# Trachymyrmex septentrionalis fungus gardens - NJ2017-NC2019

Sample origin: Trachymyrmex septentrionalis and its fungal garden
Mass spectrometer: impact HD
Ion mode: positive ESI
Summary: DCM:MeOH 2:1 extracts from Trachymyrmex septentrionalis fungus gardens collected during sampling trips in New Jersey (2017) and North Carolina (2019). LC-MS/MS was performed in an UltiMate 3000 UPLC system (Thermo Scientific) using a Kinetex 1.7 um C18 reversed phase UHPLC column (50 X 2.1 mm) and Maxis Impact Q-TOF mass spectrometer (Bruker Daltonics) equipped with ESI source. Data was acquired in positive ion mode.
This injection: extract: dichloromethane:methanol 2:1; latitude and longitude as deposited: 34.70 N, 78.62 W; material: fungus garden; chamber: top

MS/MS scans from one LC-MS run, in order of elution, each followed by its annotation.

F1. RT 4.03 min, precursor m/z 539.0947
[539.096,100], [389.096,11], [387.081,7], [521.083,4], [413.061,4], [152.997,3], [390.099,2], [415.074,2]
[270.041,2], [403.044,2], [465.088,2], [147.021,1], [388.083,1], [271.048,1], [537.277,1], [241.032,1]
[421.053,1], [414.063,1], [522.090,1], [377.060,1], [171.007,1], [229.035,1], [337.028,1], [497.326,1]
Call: Ion C15H17F2N8O12+; neutral C15H16F2N8O12, RDBE 11; structure open.
Peaks:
  465.088 = C13H16FN7O11+•
  521.083 = C15H15F2N8O11+ (H2O lost)
  539.096 = C15H17F2N8O12+ precursor

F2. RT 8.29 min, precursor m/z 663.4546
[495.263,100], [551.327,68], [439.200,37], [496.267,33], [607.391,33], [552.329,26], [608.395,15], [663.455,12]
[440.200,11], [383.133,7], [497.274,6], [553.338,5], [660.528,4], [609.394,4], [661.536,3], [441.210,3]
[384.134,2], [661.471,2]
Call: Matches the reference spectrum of Tris(2,4-di-tert-butylphenyl)phosphate. Formula C42H63O4P, ion [M+H]+, structure CC(C)(C)c1ccc(OP(=O)(Oc2ccc(C(C)(C)C)cc2C(C)(C)C)Oc2ccc(C(C)(C)C)cc2C(C)(C)C)c(C(C)(C)C)c1.
Peaks:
  551.327 = C34H48O4P+ (C8H16 lost)
  607.391 = C38H56O4P+ (C4H8 lost)
  663.455 = C42H64O4P+ precursor

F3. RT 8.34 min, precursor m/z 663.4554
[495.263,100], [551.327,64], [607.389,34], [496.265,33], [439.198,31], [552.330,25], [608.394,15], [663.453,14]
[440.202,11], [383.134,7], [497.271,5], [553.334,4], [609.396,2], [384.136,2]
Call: Putatively Tris(2,4-di-tert-butylphenyl)phosphate (C42H63O4P, [M+H]+): CC(C)(C)c1ccc(OP(=O)(Oc2ccc(C(C)(C)C)cc2C(C)(C)C)Oc2ccc(C(C)(C)C)cc2C(C)(C)C)c(C(C)(C)C)c1.
Peaks:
  551.327 = C34H48O4P+ (C8H16 lost)
  607.389 = C38H56O4P+ (C4H8 lost)
  663.453 = C42H64O4P+ precursor
